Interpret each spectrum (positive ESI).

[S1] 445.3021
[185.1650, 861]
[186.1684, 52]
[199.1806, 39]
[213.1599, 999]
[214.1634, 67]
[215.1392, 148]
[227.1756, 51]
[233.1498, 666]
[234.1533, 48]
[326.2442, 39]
Ion C21H41N4O6+, likely [M+H]+ of C21H40N4O6; structure open. Retention time: 2.2 min.
Peak formulas, by exact mass: m/z 185.1650 C10H21N2O+ | m/z 213.1599 C11H21N2O2+ | m/z 215.1392 C10H19N2O3+ | m/z 227.1756 C12H23N2O2+ | m/z 233.1498 C10H21N2O4+

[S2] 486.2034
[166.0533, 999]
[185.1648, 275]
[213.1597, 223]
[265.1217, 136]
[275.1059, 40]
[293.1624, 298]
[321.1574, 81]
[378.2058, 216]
Not annotated. Retention time: 2.2 min.

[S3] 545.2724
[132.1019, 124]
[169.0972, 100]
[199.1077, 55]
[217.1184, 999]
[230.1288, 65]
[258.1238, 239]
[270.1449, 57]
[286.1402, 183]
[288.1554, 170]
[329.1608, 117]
Ion C26H37N6O7+, likely [M+H]+ of C26H36N6O7; structure open. Retention time: 2.3 min.
Structure candidates for C26H36N6O7 [M+H]+, most likely first: CC(NC(=O)C(N)Cc1c[nH]c2ccccc12)C(=O)NC(C)C(=O)N1CCCC1C(=O)NC(C(=O)O)C(C)O (in silico) 12% | CC(N)C(=O)NC(Cc1c[nH]c2ccccc12)C(=O)NC(C)C(=O)N1CCCC1C(=O)NC(C(=O)O)C(C)O (in silico) 10% | something else 78%
Peak formulas, by exact mass: m/z 132.1019 C6H14NO2+ | m/z 169.0972 C8H13N2O2+ | m/z 199.1077 C9H15N2O3+ | m/z 217.1184 C9H17N2O4+ | m/z 230.1288 C13H16N3O+ | m/z 258.1238 C14H16N3O2+ | m/z 270.1449 C12H20N3O4+ | m/z 286.1402 C12H20N3O5+ | m/z 288.1554 C12H22N3O5+

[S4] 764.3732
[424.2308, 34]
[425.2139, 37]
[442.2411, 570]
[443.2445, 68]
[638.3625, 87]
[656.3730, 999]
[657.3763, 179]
No annotation. Retention time: 2.3 min.

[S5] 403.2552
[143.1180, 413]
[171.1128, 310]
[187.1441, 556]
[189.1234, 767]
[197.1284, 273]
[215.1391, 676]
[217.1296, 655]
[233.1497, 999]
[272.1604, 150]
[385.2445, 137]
Ion C18H35N4O6+, likely [M+H]+ of C18H34N4O6; structure open. Likely class: Polypeptides. Retention time: 2.3 min.
Peak formulas, by exact mass: m/z 143.1180 C7H15N2O+ | m/z 171.1128 C8H15N2O2+ | m/z 187.1441 C9H19N2O2+ | m/z 189.1234 C8H17N2O3+ | m/z 197.1284 C10H17N2O2+ | m/z 215.1391 C10H19N2O3+ | m/z 217.1296 C8H17N4O3+ | m/z 233.1497 C10H21N2O4+ | m/z 272.1604 C12H22N3O4+ | m/z 385.2445 C18H33N4O5+ (loss of H2O)

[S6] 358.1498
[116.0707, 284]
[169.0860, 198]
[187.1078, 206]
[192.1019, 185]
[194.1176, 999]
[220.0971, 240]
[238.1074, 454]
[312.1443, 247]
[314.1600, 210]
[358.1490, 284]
Ion formula C16H24NO8+; adduct and structure open. Retention time: 2.3 min.
Peak formulas, by exact mass: m/z 116.0707 C5H10NO2+ | m/z 169.0860 C9H13O3+ | m/z 192.1019 C11H14NO2+ | m/z 194.1176 C11H16NO2+ | m/z 220.0971 C12H14NO3+ | m/z 238.1074 C12H16NO4+ | m/z 312.1443 C15H22NO6+ (loss of CH2O2) | m/z 314.1600 C15H24NO6+ (loss of CO2) | m/z 358.1490 C16H24NO8+ (precursor)

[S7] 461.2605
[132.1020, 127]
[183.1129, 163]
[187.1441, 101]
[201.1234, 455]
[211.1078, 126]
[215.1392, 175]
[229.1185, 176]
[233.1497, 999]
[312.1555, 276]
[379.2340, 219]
Ion C20H37N4O8+, likely [M+H]+ of C20H36N4O8; structure open. Retention time: 2.4 min.
Peak formulas, by exact mass: m/z 132.1020 C6H14NO2+ | m/z 183.1129 C9H15N2O2+ | m/z 187.1441 C9H19N2O2+ | m/z 201.1234 C9H17N2O3+ | m/z 211.1078 C10H15N2O3+ | m/z 215.1392 C10H19N2O3+ | m/z 229.1185 C10H17N2O4+ | m/z 233.1497 C10H21N2O4+ | m/z 312.1555 C14H22N3O5+

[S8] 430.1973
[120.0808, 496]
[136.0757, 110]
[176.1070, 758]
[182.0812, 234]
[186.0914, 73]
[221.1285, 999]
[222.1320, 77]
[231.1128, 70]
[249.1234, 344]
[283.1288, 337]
Ion C22H28N3O6+, likely [M+H]+ of C22H27N3O6; structure open. Retention time: 2.4 min.
Structure candidates for C22H27N3O6 [M+H]+, most likely first: Phe-Thr-Tyr, CC(O)C(NC(=O)C(N)Cc1ccccc1)C(=O)NC(Cc1ccc(O)cc1)C(=O)O 49% | something else 51%
Peak formulas, by exact mass: m/z 120.0808 C8H10N+ | m/z 136.0757 C8H10NO+ | m/z 176.1070 C11H14NO+ | m/z 182.0812 C9H12NO3+ | m/z 186.0914 C12H12NO+ | m/z 221.1285 C12H17N2O2+ | m/z 231.1128 C13H15N2O2+ | m/z 249.1234 C13H17N2O3+ | m/z 283.1288 C13H19N2O5+

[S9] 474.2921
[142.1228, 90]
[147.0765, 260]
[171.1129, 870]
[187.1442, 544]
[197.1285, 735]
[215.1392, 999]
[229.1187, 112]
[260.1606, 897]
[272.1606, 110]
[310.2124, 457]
Ion C21H40N5O7+, likely [M+H]+ of C21H39N5O7; structure open. Retention time: 2.4 min.
Peak formulas, by exact mass: m/z 142.1228 C8H16NO+ | m/z 147.0765 C5H11N2O3+ | m/z 171.1129 C8H15N2O2+ | m/z 187.1442 C9H19N2O2+ | m/z 197.1285 C10H17N2O2+ | m/z 215.1392 C10H19N2O3+ | m/z 229.1187 C10H17N2O4+ | m/z 260.1606 C11H22N3O4+ | m/z 272.1606 C12H22N3O4+ | m/z 310.2124 C16H28N3O3+

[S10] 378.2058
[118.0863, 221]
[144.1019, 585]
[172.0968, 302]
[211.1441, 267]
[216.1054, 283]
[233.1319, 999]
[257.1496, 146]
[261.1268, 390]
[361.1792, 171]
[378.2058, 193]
Ion C16H32N3O5S+, likely [M+H]+ of C16H31N3O5S; structure open. Retention time: 2.5 min.
Peak formulas, by exact mass: m/z 118.0863 C5H12NO2+ | m/z 144.1019 C7H14NO2+ | m/z 172.0968 C8H14NO3+ | m/z 211.1441 C11H19N2O2+ | m/z 216.1054 C10H18NO2S+ | m/z 233.1319 C10H21N2O2S+ | m/z 257.1496 C12H21N2O4+ | m/z 261.1268 C11H21N2O3S+ | m/z 361.1792 C16H29N2O5S+ (loss of NH3) | m/z 378.2058 C16H32N3O5S+ (precursor)

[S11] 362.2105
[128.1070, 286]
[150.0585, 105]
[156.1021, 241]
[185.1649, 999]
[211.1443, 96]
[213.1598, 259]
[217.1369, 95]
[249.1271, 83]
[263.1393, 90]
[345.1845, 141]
Ion C16H32N3O4S+, likely [M+H]+ of C16H31N3O4S; structure open. Retention time: 2.5 min.
Peak formulas, by exact mass: m/z 128.1070 C7H14NO+ | m/z 150.0585 C5H12NO2S+ | m/z 156.1021 C8H14NO2+ | m/z 185.1649 C10H21N2O+ | m/z 211.1443 C11H19N2O2+ | m/z 213.1598 C11H21N2O2+ | m/z 217.1369 C10H21N2OS+ | m/z 249.1271 C10H21N2O3S+ | m/z 345.1845 C16H29N2O4S+ (loss of NH3)

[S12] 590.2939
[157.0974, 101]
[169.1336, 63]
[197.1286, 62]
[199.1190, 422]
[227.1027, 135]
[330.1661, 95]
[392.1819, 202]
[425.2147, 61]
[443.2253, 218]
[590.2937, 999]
Ion C27H40N7O8+, likely [M+H]+ of C27H39N7O8; structure open. Retention time: 2.5 min.
Structure candidates for C27H39N7O8 [M+H]+, most likely first: CC(=O)NC(CCCNC(=N)N)C(=O)N1CCCC1C(=O)NC(CCC(=O)O)C(=O)NC(Cc1ccccc1)C(=O)O (in silico) 10% | something else 90%
Peak formulas, by exact mass: m/z 157.0974 C7H13N2O2+ | m/z 169.1336 C9H17N2O+ | m/z 197.1286 C10H17N2O2+ | m/z 199.1190 C8H15N4O2+ | m/z 227.1027 C10H15N2O4+ | m/z 330.1661 C14H24N3O6+ | m/z 392.1819 C19H26N3O6+ | m/z 425.2147 C18H29N6O6+ | m/z 443.2253 C18H31N6O7+ | m/z 590.2937 C27H40N7O8+ (precursor)

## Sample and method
Sample origin: Streptomyces sp. BK042
Acquired on: Q Exactive
This injection: material: culture supernatant; strain: Streptomyces sp. BK042; extract: methanol-water (1:1); method: C18 reverse phase, positive mode, Q Exactive; medium: R2A
Dataset: Populus trees 153 microbial isolates
Keywords: Populus tree, Plant-microbiome
Repository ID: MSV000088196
